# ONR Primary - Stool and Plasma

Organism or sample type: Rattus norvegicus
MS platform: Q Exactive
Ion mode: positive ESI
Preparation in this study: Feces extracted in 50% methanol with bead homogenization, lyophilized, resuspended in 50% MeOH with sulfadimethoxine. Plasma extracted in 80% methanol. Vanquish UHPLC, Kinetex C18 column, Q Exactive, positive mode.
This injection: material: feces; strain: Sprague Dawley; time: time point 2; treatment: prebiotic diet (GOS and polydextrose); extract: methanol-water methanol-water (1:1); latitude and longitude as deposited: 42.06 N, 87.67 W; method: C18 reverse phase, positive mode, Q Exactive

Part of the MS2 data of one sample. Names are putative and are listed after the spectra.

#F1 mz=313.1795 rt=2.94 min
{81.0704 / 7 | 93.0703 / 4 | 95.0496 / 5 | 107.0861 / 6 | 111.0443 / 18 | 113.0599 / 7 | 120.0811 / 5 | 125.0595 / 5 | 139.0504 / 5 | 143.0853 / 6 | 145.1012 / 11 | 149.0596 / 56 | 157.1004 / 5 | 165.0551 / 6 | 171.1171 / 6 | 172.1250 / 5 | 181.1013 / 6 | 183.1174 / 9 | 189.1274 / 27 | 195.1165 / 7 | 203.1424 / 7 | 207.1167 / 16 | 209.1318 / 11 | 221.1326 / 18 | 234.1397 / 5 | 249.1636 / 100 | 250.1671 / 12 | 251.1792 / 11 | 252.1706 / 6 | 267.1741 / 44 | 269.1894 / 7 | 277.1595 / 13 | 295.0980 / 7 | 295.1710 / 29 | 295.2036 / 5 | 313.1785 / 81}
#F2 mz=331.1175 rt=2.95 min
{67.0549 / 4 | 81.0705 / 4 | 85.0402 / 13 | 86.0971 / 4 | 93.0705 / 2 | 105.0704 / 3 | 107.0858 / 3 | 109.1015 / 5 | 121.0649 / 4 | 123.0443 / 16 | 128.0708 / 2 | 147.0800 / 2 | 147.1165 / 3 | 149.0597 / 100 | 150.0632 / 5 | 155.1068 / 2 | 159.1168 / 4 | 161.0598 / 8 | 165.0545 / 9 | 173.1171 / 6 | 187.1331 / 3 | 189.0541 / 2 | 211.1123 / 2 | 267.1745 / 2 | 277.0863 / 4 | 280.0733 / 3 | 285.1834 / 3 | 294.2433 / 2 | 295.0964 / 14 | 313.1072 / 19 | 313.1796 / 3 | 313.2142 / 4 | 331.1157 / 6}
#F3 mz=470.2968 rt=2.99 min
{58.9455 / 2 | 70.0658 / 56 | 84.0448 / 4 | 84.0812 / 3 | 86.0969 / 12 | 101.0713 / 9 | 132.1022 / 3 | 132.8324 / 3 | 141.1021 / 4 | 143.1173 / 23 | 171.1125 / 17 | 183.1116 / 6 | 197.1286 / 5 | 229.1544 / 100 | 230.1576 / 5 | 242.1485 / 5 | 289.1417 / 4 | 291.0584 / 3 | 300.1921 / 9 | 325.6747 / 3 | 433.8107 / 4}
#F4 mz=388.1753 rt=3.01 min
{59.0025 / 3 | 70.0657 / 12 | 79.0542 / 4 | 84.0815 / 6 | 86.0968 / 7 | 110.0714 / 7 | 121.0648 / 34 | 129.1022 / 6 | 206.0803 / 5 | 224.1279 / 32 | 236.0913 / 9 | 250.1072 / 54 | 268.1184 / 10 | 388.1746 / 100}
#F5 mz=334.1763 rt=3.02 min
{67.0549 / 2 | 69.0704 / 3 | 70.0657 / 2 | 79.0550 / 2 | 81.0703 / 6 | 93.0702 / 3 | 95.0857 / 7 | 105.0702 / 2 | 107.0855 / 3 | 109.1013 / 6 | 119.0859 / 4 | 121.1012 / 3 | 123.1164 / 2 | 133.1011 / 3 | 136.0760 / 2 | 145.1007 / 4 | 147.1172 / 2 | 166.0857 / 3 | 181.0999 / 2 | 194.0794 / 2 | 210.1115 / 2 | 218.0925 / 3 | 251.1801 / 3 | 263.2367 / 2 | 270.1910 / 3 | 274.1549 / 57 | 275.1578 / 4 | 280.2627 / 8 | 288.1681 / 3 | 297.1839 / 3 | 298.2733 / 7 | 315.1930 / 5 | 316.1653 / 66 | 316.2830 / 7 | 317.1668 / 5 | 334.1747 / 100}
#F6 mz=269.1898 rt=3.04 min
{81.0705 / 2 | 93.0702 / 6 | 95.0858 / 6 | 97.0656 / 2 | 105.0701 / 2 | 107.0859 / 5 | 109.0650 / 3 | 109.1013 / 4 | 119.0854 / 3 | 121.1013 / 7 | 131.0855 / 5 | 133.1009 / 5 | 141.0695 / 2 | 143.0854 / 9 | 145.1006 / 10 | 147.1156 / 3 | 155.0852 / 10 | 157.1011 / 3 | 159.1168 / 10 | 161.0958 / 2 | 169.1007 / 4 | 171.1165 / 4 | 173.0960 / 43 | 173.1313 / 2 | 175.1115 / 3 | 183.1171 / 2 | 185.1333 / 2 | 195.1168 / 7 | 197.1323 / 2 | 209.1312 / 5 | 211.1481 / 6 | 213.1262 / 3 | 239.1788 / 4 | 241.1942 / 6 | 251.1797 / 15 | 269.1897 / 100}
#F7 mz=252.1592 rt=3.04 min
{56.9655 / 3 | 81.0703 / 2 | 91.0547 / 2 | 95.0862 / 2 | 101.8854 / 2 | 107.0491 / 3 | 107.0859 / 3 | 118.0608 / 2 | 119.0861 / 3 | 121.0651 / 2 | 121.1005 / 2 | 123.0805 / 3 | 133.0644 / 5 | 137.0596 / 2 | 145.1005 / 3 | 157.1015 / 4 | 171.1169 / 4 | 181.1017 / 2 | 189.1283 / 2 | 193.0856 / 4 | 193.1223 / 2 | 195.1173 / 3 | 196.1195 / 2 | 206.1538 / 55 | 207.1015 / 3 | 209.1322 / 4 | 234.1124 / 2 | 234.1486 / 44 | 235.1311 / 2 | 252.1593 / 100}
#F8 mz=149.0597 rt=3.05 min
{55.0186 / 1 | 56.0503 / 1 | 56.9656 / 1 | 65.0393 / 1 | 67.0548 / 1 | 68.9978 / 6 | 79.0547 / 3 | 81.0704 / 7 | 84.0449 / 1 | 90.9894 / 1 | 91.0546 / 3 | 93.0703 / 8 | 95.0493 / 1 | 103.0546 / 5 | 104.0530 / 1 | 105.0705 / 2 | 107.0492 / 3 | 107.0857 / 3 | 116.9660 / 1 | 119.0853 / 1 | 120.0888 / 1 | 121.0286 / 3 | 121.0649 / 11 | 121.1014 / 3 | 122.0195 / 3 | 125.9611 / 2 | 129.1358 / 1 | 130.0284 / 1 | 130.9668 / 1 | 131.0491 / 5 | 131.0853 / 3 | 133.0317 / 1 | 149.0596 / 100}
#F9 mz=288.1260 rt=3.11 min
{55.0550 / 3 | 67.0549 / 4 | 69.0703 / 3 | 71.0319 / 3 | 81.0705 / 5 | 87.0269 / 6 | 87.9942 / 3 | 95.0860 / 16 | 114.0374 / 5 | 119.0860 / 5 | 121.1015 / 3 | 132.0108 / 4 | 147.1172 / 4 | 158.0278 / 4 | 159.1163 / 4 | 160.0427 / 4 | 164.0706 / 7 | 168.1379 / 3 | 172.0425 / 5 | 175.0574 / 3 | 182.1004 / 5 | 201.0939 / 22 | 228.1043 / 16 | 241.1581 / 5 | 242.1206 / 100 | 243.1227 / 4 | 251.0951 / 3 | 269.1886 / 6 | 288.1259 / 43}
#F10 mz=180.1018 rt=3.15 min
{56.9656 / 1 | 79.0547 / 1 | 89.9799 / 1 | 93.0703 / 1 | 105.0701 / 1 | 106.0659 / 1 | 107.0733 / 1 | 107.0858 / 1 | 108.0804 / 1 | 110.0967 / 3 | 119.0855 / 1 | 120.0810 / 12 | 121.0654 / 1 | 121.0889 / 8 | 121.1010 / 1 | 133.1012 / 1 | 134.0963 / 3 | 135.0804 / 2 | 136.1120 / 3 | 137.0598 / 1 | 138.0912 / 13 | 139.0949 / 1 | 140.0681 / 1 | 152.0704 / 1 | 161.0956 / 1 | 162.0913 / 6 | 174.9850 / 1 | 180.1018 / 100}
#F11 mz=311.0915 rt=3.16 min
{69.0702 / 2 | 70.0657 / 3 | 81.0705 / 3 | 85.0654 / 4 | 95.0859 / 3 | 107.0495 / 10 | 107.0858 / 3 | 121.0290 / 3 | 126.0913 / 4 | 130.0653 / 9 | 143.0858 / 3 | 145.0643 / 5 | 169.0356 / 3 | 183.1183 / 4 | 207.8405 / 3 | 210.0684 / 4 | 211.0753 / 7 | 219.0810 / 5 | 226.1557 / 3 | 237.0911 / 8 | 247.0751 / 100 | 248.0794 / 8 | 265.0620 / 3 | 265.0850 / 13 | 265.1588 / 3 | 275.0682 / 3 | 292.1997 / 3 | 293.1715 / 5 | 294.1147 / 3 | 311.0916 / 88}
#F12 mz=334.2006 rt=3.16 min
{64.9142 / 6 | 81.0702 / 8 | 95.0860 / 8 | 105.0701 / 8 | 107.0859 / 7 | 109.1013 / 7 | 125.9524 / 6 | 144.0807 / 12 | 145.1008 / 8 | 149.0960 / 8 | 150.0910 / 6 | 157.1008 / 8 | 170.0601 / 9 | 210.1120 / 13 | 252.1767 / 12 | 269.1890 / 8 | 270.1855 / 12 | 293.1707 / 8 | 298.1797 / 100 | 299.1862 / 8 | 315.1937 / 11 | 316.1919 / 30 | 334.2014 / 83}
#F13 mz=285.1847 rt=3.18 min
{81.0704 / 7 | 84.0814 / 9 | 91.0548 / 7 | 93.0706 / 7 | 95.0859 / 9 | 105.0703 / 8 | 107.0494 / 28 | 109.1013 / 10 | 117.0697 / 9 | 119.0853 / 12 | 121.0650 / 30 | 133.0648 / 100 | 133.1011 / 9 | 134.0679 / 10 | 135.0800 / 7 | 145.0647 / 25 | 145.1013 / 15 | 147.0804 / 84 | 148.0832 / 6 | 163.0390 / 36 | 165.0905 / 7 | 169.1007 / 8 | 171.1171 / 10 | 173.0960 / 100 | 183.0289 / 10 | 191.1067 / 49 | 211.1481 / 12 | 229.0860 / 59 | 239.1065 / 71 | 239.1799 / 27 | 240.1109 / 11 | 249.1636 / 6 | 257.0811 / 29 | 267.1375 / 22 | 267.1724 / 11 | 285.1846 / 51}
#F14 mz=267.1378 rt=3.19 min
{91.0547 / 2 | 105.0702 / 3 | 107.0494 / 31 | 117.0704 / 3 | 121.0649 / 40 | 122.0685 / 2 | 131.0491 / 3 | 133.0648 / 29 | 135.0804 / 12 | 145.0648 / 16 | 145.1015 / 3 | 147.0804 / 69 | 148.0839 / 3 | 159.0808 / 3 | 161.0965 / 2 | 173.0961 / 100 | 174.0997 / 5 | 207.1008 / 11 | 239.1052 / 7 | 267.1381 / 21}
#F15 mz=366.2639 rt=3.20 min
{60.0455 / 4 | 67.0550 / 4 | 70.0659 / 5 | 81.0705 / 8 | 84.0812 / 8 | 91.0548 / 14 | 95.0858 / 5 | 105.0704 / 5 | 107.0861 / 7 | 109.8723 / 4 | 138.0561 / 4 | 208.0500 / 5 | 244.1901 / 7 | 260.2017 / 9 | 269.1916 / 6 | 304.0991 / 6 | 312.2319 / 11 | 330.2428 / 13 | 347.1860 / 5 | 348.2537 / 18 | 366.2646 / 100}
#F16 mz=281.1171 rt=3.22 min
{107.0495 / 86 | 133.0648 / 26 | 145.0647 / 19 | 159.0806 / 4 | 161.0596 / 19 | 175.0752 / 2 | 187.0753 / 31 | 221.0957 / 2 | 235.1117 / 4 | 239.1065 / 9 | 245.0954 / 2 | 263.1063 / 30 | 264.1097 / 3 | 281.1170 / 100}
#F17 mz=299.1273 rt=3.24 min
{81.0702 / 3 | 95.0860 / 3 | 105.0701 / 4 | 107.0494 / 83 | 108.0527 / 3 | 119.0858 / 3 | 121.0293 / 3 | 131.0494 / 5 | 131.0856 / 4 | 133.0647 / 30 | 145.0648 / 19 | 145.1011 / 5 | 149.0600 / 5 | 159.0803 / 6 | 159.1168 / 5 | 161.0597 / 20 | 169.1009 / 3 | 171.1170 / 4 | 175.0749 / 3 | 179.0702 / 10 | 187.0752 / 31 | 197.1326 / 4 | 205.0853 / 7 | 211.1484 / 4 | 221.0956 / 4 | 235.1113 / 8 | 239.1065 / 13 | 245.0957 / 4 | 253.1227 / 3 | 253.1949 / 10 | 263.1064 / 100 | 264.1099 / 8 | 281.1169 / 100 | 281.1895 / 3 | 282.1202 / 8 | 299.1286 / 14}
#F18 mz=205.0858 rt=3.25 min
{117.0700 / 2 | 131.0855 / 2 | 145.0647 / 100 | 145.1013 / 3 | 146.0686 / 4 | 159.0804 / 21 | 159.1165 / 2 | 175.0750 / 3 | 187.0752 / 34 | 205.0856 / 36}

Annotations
F1 (313.1795): Ion formula C20H25O3+; adduct and structure open. May be an in-source fragment. Confidence 1.00.
Peak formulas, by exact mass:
81.0704 C6H9+
93.0703 C7H9+
95.0496 C6H7O+
107.0861 C8H11+
111.0443 C6H7O2+
113.0599 C6H9O2+
125.0595 C7H9O2+ (loss of C13H16O)
143.0853 C11H11+ (loss of C9H14O3)
145.1012 C11H13+ (loss of C9H12O3)
149.0596 C9H9O2+ (loss of C11H16O)
157.1004 C12H13+ (loss of C8H12O3)
165.0551 C9H9O3+ (loss of C11H16)
171.1171 C13H15+ (loss of C7H10O3)
181.1013 C14H13+ (loss of C6H12O3)
183.1174 C14H15+ (loss of C6H10O3)
189.1274 C13H17O+ (loss of C7H8O2)
195.1165 C15H15+ (loss of C5H10O3)
203.1424 C14H19O+ (loss of C6H6O2)
207.1167 C16H15+ (loss of C4H10O3)
209.1318 C16H17+ (loss of C4H8O3)
221.1326 C17H17+ (loss of C3H8O3)
249.1636 C19H21+ (loss of CH2O2 + H2O)
251.1792 C19H23+ (loss of CH2O3)
267.1741 C19H23O+ (loss of CH2O2)
269.1894 C19H25O+ (loss of CO2)
277.1595 C20H21O+ (loss of 2 H2O)
313.1785 C20H25O3+ (precursor)
F2 (331.1175): C18H19O6+; most likely C18H18O6 as [M+H]+. No structure assigned. Likely class: Furanoid lignans.
Structure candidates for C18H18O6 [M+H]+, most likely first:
3,4-bis[(3,4-dihydroxyphenyl)methyl]oxolan-2-one, O=C1OCC(Cc2ccc(O)c(O)c2)C1Cc1ccc(O)c(O)c1, p=0.13
O=C1OCC(Cc2cc(O)cc(O)c2)C1Cc1cc(O)cc(O)c1 (in silico), p=0.06
other, p=0.81
Peak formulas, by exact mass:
109.1015 C8H13+
123.0443 C7H7O2+
149.0597 C9H9O2+ (loss of C9H10O4)
161.0598 C10H9O2+ (loss of C8H10O4)
165.0545 C9H9O3+ (loss of C9H10O3)
295.0964 C18H15O4+ (loss of 2 H2O)
313.1072 C18H17O5+ (loss of H2O)
331.1157 C18H19O6+ (precursor)
F3 (470.2968): C22H40N5O6+; most likely C22H39N5O6 as [M+H]+. No structure assigned. Likely class: Polypeptides. Confidence 0.97.
Peak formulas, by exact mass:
70.0658 C4H8N+
86.0969 C5H12N+
101.0713 C4H9N2O+
143.1173 C7H15N2O+
171.1125 C8H15N2O2+
197.1286 C10H17N2O2+
229.1544 C11H21N2O3+
300.1921 C14H26N3O4+ (loss of C8H14N2O2)
F4 (388.1753): Ion formula C21H26NO6+; adduct and structure open. Confidence 0.90.
Peak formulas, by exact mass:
70.0657 C4H8N+
79.0542 C6H7+
84.0815 C5H10N+
86.0968 C5H12N+
121.0648 C8H9O+
224.1279 C12H18NO3+ (loss of C9H8O3)
236.0913 C12H14NO4+ (loss of C9H12O2)
250.1072 C13H16NO4+ (loss of C8H10O2)
268.1184 C13H18NO5+ (loss of C8H8O)
388.1746 C21H26NO6+ (precursor)
F5 (334.1763): Ion formula probably C17H24N3O4+.
Peak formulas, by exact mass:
69.0704 C5H9+
81.0703 C6H9+
93.0702 C7H9+
95.0857 C7H11+
107.0855 C8H11+
109.1013 C8H13+
119.0859 C9H11+
121.1012 C9H13+
133.1011 C10H13+
145.1007 C11H13+ (loss of C6H11N3O4)
166.0857 C9H12NO2+ (loss of C8H12N2O2)
274.1549 C15H20N3O2+ (loss of C2H4O2)
316.1653 C17H22N3O3+ (loss of H2O)
334.1747 C17H24N3O4+ (precursor)
F6 (269.1898): Ion formula C19H25O+; adduct and structure open. Likely class: Steroids and steroid derivatives. Confidence 1.00.
Peak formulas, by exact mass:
81.0705 C6H9+ (loss of C13H16O)
93.0702 C7H9+ (loss of C12H16O)
95.0858 C7H11+ (loss of C12H14O)
97.0656 C6H9O+ (loss of C13H16)
105.0701 C8H9+ (loss of C11H16O)
107.0859 C8H11+ (loss of C11H14O)
109.0650 C7H9O+ (loss of C12H16)
109.1013 C8H13+ (loss of C11H12O)
119.0854 C9H11+ (loss of C10H14O)
121.1013 C9H13+ (loss of C10H12O)
131.0855 C10H11+ (loss of C9H14O)
133.1009 C10H13+ (loss of C9H12O)
141.0695 C11H9+ (loss of C8H16O)
143.0854 C11H11+ (loss of C8H14O)
145.1006 C11H13+ (loss of C8H12O)
155.0852 C12H11+ (loss of C7H14O)
157.1011 C12H13+ (loss of C7H12O)
159.1168 C12H15+ (loss of C7H10O)
161.0958 C11H13O+ (loss of C8H12)
169.1007 C13H13+ (loss of C6H12O)
171.1165 C13H15+ (loss of C6H10O)
173.0960 C12H13O+ (loss of C7H12)
175.1115 C12H15O+ (loss of C7H10)
183.1171 C14H15+ (loss of C5H10O)
185.1333 C14H17+ (loss of C5H8O)
195.1168 C15H15+ (loss of C4H10O)
197.1323 C15H17+ (loss of C4H8O)
211.1481 C16H19+ (loss of C3H6O)
239.1788 C18H23+ (loss of CH2O)
251.1797 C19H23+ (loss of H2O)
269.1897 C19H25O+ (precursor)
F7 (252.1592): C14H22NO3+; most likely C14H21NO3 as [M+H]+. No structure assigned. Confidence 0.87.
Structure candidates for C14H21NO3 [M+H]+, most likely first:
CC(C)CC(NCCc1ccc(O)cc1)C(=O)O, p=0.10
8-(5-hydroxy-6-methyl-2-pyridinyl)octanoic acid, Cc1nc(CCCCCCCC(=O)O)ccc1O, p=0.06
2-[(2-hydroxy-2-phenylethyl)amino]-4-methylpentanoic acid, CC(C)CC(NCC(O)c1ccccc1)C(=O)O, p=0.05
other, p=0.79
Peak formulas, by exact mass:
95.0862 C7H11+ (loss of C7H11NO3)
107.0491 C7H7O+ (loss of C7H15NO2)
107.0859 C8H11+ (loss of C6H11NO3)
119.0861 C9H11+ (loss of C5H11NO3)
123.0805 C8H11O+ (loss of C6H11NO2)
133.0644 C9H9O+ (loss of C5H13NO2)
145.1005 C11H13+ (loss of C3H9NO3)
157.1015 C12H13+ (loss of C2H9NO3)
171.1169 C13H15+ (loss of CH7NO3)
193.0856 C11H13O3+ (loss of C3H9N)
206.1538 C13H20NO+ (loss of CH2O2)
207.1015 C12H15O3+ (loss of C2H7N)
234.1486 C14H20NO2+ (loss of H2O)
252.1593 C14H22NO3+ (precursor)
F8 (149.0597): Ion formula C9H9O2+; adduct and structure open. Confidence 1.00.
Peak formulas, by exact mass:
55.0186 C3H3O+ (loss of C6H6O)
65.0393 C5H5+ (loss of C4H4O2)
67.0548 C5H7+ (loss of C4H2O2)
68.9978 C3HO2+ (loss of C6H8)
79.0547 C6H7+ (loss of C3H2O2)
91.0546 C7H7+ (loss of C2H2O2)
93.0703 C7H9+ (loss of C2O2)
95.0493 C6H7O+ (loss of C3H2O)
103.0546 C8H7+ (loss of CH2O2)
105.0705 C8H9+ (loss of CO2)
107.0492 C7H7O+ (loss of C2H2O)
121.0286 C7H5O2+ (loss of C2H4)
121.0649 C8H9O+ (loss of CO)
131.0491 C9H7O+ (loss of H2O)
149.0596 C9H9O2+ (precursor)
F9 (288.1260): Ion formula C13H22NO4S+; adduct and structure open. Likely class: Carboxylic acids and derivatives. Confidence 0.91.
Peak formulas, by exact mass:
67.0549 C5H7+
81.0705 C6H9+
87.0269 C4H7S+
95.0860 C7H11+ (loss of C6H11NO4S)
114.0374 C5H8NS+ (loss of C8H14O4)
119.0860 C9H11+ (loss of C4H11NO4S)
147.1172 C11H15+ (loss of C2H7NO4S)
158.0278 C6H8NO2S+ (loss of C7H14O2)
164.0706 C9H10NO2+ (loss of C4H12O2S)
172.0425 C7H10NO2S+ (loss of C6H12O2)
182.1004 C10H16NS+ (loss of C3H6O4)
201.0939 C10H17O2S+ (loss of C3H5NO2)
242.1206 C12H20NO2S+ (loss of CH2O2)
288.1259 C13H22NO4S+ (precursor)
F10 (180.1018): Ion formula C10H14NO2+; adduct and structure open. Confidence 0.99.
Peak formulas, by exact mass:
79.0547 C6H7+ (loss of C4H7NO2)
93.0703 C7H9+ (loss of C3H5NO2)
105.0701 C8H9+ (loss of C2H5NO2)
106.0659 C7H8N+ (loss of C3H6O2)
107.0858 C8H11+ (loss of C2H3NO2)
108.0804 C7H10N+ (loss of C3H4O2)
110.0967 C7H12N+ (loss of C3H2O2)
119.0855 C9H11+ (loss of CH3NO2)
120.0810 C8H10N+ (loss of C2H4O2)
121.0654 C8H9O+ (loss of C2H5NO)
121.0889 C8H11N+•
121.1010 C9H13+ (loss of CHNO2)
134.0963 C9H12N+ (loss of CH2O2)
135.0804 C9H11O+ (loss of CH3NO)
136.1120 C9H14N+ (loss of CO2)
137.0598 C8H9O2+ (loss of C2H5N)
138.0912 C8H12NO+ (loss of C2H2O)
152.0704 C8H10NO2+ (loss of C2H4)
162.0913 C10H12NO+ (loss of H2O)
180.1018 C10H14NO2+ (precursor)
F11 (311.0915): C18H15O5+; most likely C18H14O5 as [M+H]+. No structure assigned.
Peak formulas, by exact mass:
107.0495 C7H7O+
145.0643 C10H9O+ (loss of C8H6O4)
211.0753 C14H11O2+ (loss of C4H4O3)
219.0810 C16H11O+ (loss of C2H4O4)
237.0911 C16H13O2+ (loss of C2H2O3)
247.0751 C17H11O2+ (loss of CH2O2 + H2O)
311.0916 C18H15O5+ (precursor)
F12 (334.2006): C19H28NO4+; most likely C19H27NO4 as [M+H]+. No structure assigned.
Structure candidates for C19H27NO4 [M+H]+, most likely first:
Drotebanol, COc1ccc2c(c1OC)C13CCN(C)C(C2)C1(O)CCC(O)C3, p=0.31
other, p=0.69
Peak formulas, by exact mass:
81.0702 C6H9+
95.0860 C7H11+
105.0701 C8H9+
107.0859 C8H11+
109.1013 C8H13+
144.0807 C10H10N+ (loss of C9H18O4)
145.1008 C11H13+ (loss of C8H15NO4)
149.0960 C10H13O+ (loss of C9H15NO3)
150.0910 C9H12NO+ (loss of C10H16O3)
157.1008 C12H13+ (loss of C7H15NO4)
170.0601 C11H8NO+ (loss of C8H20O3)
210.1120 C11H16NO3+ (loss of C8H12O)
270.1855 C18H24NO+ (loss of CH2O2 + H2O)
298.1797 C19H24NO2+ (loss of 2 H2O)
316.1919 C19H26NO3+ (loss of H2O)
334.2014 C19H28NO4+ (precursor)
F13 (285.1847): Ion formula C19H25O2+; adduct and structure open. Confidence 1.00.
Peak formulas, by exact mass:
81.0704 C6H9+
91.0548 C7H7+ (loss of C12H18O2)
93.0706 C7H9+ (loss of C12H16O2)
95.0859 C7H11+ (loss of C12H14O2)
105.0703 C8H9+ (loss of C11H16O2)
107.0494 C7H7O+ (loss of C12H18O)
109.1013 C8H13+ (loss of C11H12O2)
117.0697 C9H9+ (loss of C10H16O2)
119.0853 C9H11+ (loss of C10H14O2)
121.0650 C8H9O+ (loss of C11H16O)
133.0648 C9H9O+ (loss of C10H16O)
133.1011 C10H13+ (loss of C9H12O2)
135.0800 C9H11O+ (loss of C10H14O)
145.0647 C10H9O+ (loss of C9H16O)
145.1013 C11H13+ (loss of C8H12O2)
147.0804 C10H11O+ (loss of C9H14O)
165.0905 C10H13O2+ (loss of C9H12)
169.1007 C13H13+ (loss of C6H12O2)
171.1171 C13H15+ (loss of C6H10O2)
173.0960 C12H13O+ (loss of C7H12O)
191.1067 C12H15O2+ (loss of C7H10)
211.1481 C16H19+ (loss of C3H6O2)
239.1799 C18H23+ (loss of CH2O2)
249.1636 C19H21+ (loss of 2 H2O)
285.1846 C19H25O2+ (precursor)
F14 (267.1378): Ion formula C18H19O2+; adduct and structure open. Confidence 1.00.
Structure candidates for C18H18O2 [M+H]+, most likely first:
C=CCc1ccc2c(c1)C(C)C(c1ccc(O)cc1)O2, p=0.23
Dienestrol, CC=C(C(=CC)c1ccc(O)cc1)c1ccc(O)cc1, p=0.03
other, p=0.74
Peak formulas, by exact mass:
107.0494 C7H7O+ (loss of C11H12O)
121.0649 C8H9O+ (loss of C10H10O)
133.0648 C9H9O+ (loss of C9H10O)
135.0804 C9H11O+ (loss of C9H8O)
145.0648 C10H9O+ (loss of C8H10O)
147.0804 C10H11O+ (loss of C8H8O)
173.0961 C12H13O+ (loss of C6H6O)
267.1381 C18H19O2+ (precursor)
F15 (366.2639): C21H36NO4+; most likely C21H35NO4 as [M+H]+. No structure assigned. Confidence 0.86.
Peak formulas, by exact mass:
67.0550 C5H7+
70.0659 C4H8N+
81.0705 C6H9+
84.0812 C5H10N+
91.0548 C7H7+
95.0858 C7H11+
105.0704 C8H9+
107.0861 C8H11+
138.0561 C7H8NO2+
244.1901 C13H26NO3+ (loss of C8H10O)
260.2017 C17H26NO+ (loss of C4H10O3)
312.2319 C21H30NO+ (loss of 3 H2O)
330.2428 C21H32NO2+ (loss of 2 H2O)
348.2537 C21H34NO3+ (loss of H2O)
366.2646 C21H36NO4+ (precursor)
F16 (281.1171): Ion formula C18H17O3+; adduct and structure open. Confidence 1.00.
Peak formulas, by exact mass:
107.0495 C7H7O+ (loss of C11H10O2)
133.0648 C9H9O+ (loss of C9H8O2)
145.0647 C10H9O+ (loss of C8H8O2)
159.0806 C11H11O+ (loss of C7H6O2)
161.0596 C10H9O2+ (loss of C8H8O)
187.0753 C12H11O2+ (loss of C6H6O)
235.1117 C17H15O+ (loss of CH2O2)
239.1065 C16H15O2+ (loss of C2H2O)
263.1063 C18H15O2+ (loss of H2O)
281.1170 C18H17O3+ (precursor)
F17 (299.1273): C18H18O4, [M+H]+: Enterolactone or an isomer (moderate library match). O=C1OCC(Cc2cccc(O)c2)C1Cc1cccc(O)c1. Class: Furanoid lignans.
Peak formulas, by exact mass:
107.0494 C7H7O+ (loss of C11H12O3)
133.0647 C9H9O+ (loss of C9H10O3)
145.0648 C10H9O+ (loss of C8H10O3)
149.0600 C9H9O2+ (loss of C9H10O2)
159.0803 C11H11O+ (loss of C7H8O3)
161.0597 C10H9O2+ (loss of C8H10O2)
179.0702 C10H11O3+ (loss of C8H8O)
187.0752 C12H11O2+ (loss of C6H8O2)
205.0853 C12H13O3+ (loss of C6H6O)
235.1113 C17H15O+ (loss of CH2O2 + H2O)
239.1065 C16H15O2+ (loss of C2H4O2)
253.1227 C17H17O2+ (loss of CH2O2)
263.1064 C18H15O2+ (loss of 2 H2O)
281.1169 C18H17O3+ (loss of H2O)
299.1286 C18H19O4+ (precursor)
F18 (205.0858): Ion formula C12H13O3+; adduct and structure open.
Peak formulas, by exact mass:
145.0647 C10H9O+ (loss of C2H4O2)
159.0804 C11H11O+ (loss of CH2O2)
187.0752 C12H11O2+ (loss of H2O)
205.0856 C12H13O3+ (precursor)
